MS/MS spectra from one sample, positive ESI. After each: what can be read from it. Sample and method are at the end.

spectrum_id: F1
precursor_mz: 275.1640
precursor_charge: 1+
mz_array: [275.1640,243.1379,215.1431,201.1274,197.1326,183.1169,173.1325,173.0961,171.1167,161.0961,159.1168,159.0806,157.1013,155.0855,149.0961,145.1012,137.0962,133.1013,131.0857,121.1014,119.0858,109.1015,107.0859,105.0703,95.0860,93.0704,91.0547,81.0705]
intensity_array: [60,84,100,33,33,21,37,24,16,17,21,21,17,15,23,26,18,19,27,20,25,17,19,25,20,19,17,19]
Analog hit: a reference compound | COC(=O)C1=CC(O)C23OOC1CC2(C)CCC3C(C)C | [M+H-2H2O]+ | delta +14.0157 | +CH2. That gives C17H23O3+. Treat the relationship as a lead only. tR 609 s.

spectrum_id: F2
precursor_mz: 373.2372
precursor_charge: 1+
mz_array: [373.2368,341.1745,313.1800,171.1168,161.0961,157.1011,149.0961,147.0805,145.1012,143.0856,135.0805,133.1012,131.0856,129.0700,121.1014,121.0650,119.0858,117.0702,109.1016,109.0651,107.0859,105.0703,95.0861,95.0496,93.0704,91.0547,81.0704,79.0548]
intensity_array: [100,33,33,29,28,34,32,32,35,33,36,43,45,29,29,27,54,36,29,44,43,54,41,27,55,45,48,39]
Peaks explained: 119.0858 C9H11+, 93.0704 C7H9+. C23H33O4+; most likely C23H32O4 as [M+H]+. No structure assigned. Confidence 0.80. tR 609 s.
Candidates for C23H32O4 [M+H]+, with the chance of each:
16% Prorenoate, CC12CCC(=O)C=C1C1CC1C1C2CCC2(C)C1CCC2(O)CCC(=O)O
6% CCC=CCC(O)C=CC=CCC=CC=CC(C=O)CC=CCCOC=O
78% other

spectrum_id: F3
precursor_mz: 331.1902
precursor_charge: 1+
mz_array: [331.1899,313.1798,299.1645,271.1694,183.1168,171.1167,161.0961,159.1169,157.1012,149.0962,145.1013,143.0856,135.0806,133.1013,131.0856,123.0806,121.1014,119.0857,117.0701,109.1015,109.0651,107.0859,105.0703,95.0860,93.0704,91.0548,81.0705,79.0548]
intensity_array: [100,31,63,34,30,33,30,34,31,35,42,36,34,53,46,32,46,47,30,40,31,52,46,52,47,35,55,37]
Composition C20H27O4+; not identified further. Confidence 1.00. tR 616 s.

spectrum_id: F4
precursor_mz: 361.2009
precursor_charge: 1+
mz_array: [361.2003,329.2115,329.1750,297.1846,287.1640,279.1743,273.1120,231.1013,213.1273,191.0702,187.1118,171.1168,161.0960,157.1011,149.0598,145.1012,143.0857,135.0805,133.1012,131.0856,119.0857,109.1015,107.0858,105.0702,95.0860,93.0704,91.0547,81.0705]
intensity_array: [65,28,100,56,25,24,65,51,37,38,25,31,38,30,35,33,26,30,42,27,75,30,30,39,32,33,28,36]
Composition C21H29O5+; not identified further. Confidence 1.00. tR 617 s.

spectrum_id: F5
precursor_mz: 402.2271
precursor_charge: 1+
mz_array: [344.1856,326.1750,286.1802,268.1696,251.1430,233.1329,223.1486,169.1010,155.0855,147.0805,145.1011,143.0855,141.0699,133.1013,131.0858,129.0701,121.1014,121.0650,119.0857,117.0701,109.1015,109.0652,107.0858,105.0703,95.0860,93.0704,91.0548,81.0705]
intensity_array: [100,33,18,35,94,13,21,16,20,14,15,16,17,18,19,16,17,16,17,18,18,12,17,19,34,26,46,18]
Composition C23H32NO5+; not identified further. Confidence 0.95. tR 615 s.

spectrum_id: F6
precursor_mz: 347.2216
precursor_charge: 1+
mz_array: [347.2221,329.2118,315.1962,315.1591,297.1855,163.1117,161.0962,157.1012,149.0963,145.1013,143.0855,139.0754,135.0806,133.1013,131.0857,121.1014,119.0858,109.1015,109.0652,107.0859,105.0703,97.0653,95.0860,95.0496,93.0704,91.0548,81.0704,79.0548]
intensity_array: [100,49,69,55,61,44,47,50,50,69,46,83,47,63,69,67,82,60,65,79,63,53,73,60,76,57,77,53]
Fragments: 139.0754 C8H11O2+, 119.0858 C9H11+. C21H31O4+; most likely C21H30O4 as [M+H]+. No structure assigned. Confidence 0.83. tR 611 s.

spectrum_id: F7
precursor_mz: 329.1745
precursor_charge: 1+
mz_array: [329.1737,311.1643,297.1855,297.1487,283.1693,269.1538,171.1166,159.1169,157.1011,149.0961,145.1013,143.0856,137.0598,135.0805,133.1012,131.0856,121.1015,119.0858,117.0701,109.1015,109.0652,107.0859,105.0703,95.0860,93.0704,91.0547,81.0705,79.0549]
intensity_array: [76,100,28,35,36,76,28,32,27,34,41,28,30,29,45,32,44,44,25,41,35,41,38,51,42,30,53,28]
Composition C20H25O4+; not identified further. Confidence 1.00. tR 608 s.

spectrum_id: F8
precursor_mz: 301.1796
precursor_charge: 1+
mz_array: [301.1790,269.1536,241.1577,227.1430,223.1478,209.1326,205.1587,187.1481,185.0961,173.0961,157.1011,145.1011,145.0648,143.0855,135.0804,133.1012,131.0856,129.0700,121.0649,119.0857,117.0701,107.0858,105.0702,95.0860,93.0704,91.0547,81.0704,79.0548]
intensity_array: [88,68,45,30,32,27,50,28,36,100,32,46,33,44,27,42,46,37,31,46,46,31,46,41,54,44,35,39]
Composition C19H25O3+; not identified further. Confidence 1.00. tR 620 s.

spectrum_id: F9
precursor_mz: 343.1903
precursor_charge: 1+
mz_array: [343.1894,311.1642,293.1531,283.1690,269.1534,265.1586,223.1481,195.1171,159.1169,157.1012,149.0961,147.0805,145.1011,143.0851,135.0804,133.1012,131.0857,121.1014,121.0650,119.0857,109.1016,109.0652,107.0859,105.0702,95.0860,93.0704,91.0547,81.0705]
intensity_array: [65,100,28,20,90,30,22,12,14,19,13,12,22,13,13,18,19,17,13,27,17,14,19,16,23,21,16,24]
Composition C21H27O4+; not identified further. Confidence 1.00. tR 613 s.

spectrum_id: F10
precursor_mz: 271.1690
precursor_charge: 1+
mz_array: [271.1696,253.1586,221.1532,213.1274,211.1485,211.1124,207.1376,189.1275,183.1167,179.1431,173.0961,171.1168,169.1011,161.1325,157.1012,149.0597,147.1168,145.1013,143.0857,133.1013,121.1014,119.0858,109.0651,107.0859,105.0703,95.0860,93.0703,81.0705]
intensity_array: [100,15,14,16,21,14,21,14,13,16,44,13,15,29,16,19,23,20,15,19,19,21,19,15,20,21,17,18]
Composition C18H23O2+; not identified further. Confidence 1.00. tR 615 s.

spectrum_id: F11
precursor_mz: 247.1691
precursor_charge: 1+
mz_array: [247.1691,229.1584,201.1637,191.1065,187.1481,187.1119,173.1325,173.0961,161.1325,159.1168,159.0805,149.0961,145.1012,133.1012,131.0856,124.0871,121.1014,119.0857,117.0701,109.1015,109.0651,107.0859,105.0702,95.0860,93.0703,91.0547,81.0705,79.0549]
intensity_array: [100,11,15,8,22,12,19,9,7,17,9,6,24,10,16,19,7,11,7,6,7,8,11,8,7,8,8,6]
Fragment formulas: 201.1637 C15H21+, 187.1481 C14H19+, 187.1119 C13H15O+, 173.1325 C13H17+, 159.1168 C12H15+, 105.0702 C8H9+. Composition C16H23O2+; not identified further. Confidence 1.00. tR 619 s.

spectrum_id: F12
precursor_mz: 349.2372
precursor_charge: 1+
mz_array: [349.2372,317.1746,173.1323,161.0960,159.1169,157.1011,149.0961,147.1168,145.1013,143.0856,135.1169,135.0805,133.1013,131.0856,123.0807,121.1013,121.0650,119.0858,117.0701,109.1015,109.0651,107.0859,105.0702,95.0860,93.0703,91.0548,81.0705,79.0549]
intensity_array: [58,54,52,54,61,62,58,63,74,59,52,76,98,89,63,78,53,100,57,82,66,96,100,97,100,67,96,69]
C21H33O4+; most likely C21H32O4 as [M+H]+. No structure assigned. Confidence 0.83. tR 608 s.

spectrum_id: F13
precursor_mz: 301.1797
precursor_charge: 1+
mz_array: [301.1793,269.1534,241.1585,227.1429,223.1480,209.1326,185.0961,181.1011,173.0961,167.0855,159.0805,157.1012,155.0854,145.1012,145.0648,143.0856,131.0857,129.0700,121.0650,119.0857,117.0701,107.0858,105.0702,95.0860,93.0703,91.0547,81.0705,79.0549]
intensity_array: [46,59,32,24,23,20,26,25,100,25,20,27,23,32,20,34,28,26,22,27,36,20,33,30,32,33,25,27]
Composition C19H25O3+; not identified further. Confidence 1.00. tR 614 s.

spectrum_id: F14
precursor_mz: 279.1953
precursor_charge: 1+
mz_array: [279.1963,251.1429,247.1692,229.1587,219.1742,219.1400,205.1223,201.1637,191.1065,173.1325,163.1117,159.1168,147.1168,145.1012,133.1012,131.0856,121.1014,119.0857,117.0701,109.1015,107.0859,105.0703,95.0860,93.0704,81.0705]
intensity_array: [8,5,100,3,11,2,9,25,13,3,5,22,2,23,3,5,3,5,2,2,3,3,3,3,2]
Main product ions: 247.1692 C16H23O2+, 201.1637 C15H21+, 159.1168 C12H15+. Composition C17H27O3+; not identified further. Confidence 1.00. tR 617 s.

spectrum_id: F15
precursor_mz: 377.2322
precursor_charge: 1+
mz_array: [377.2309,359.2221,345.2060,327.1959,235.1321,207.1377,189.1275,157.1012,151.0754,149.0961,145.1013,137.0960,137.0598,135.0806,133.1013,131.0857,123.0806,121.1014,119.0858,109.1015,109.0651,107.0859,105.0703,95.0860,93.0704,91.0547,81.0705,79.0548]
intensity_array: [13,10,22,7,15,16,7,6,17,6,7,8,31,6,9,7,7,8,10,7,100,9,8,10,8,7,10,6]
Composition C22H33O5+; not identified further. Confidence 1.00. tR 613 s.

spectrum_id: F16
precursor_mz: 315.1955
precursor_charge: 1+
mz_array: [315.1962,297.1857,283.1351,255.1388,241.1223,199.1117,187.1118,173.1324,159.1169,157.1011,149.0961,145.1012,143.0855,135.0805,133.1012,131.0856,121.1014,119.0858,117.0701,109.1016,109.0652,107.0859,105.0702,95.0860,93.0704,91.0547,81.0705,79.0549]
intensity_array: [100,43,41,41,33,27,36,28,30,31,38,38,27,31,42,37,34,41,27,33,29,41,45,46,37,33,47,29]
Peaks explained: 297.1857 C20H25O2+, 255.1388 C17H19O2+, 107.0859 C8H11+, 105.0702 C8H9+, 95.0860 C7H11+, 81.0705 C6H9+. Composition C20H27O3+; not identified further. Confidence 1.00. tR 611 s.
Candidates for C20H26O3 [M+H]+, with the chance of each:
12% 4-Oxoretinoic acid, CC(C=CC1=C(C)C(=O)CCC1(C)C)=CC=CC(C)=CC(=O)O
88% other

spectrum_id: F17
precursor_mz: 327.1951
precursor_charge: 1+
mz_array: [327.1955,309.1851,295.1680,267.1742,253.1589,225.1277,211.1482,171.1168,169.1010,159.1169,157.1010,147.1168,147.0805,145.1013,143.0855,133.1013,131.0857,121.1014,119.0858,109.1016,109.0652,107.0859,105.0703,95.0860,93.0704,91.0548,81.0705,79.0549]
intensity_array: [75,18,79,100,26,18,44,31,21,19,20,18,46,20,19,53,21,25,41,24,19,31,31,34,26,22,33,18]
Fragment formulas: 267.1742 C19H23O+, 211.1482 C16H19+, 147.0805 C10H11O+. Composition C21H27O3+; not identified further. Confidence 1.00. tR 614 s.

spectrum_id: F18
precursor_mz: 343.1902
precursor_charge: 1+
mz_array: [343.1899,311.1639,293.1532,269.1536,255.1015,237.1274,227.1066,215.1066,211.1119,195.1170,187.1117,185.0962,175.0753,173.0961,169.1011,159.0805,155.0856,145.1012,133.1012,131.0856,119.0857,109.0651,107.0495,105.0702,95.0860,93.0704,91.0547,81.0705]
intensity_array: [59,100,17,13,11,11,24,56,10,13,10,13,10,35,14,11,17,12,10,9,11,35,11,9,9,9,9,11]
Composition C21H27O4+; not identified further. Confidence 1.00. tR 618 s.

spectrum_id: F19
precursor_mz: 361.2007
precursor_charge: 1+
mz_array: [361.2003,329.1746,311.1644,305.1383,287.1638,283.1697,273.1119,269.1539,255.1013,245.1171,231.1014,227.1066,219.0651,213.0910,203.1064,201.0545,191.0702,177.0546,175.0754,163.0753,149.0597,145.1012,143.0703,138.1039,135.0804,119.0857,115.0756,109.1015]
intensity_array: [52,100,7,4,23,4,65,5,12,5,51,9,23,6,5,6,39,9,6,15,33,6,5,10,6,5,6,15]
Composition C21H29O5+; not identified further. Confidence 1.00. tR 612 s.

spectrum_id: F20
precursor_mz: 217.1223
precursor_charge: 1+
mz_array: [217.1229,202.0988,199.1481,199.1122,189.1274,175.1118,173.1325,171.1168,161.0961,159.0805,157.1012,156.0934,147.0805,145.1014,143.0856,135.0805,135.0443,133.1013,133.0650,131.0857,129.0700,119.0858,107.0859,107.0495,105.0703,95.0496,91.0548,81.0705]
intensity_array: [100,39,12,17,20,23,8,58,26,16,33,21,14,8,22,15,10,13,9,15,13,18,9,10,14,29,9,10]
Composition C14H17O2+; not identified further. Confidence 1.00. tR 611 s.

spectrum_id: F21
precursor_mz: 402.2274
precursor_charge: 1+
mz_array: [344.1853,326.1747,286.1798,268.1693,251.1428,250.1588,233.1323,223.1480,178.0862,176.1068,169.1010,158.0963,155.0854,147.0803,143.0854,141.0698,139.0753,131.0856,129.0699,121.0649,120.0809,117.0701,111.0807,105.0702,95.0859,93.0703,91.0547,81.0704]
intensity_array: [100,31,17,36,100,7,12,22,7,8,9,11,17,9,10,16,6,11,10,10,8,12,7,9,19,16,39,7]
Composition C23H32NO5+; not identified further. Confidence 0.95. tR 609 s.

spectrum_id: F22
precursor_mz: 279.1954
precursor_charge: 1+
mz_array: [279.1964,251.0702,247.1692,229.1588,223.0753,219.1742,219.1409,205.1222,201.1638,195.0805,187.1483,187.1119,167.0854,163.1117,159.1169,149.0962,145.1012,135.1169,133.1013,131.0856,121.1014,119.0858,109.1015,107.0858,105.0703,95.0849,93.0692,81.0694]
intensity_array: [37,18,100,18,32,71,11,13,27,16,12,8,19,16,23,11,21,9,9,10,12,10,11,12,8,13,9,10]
Fragments: 247.1692 C16H23O2+, 219.1742 C15H23O+. Composition C17H27O3+; not identified further. Confidence 1.00. tR 611 s.

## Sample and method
Source given for the study: environmental samples
MS platform: Q Exactive
Run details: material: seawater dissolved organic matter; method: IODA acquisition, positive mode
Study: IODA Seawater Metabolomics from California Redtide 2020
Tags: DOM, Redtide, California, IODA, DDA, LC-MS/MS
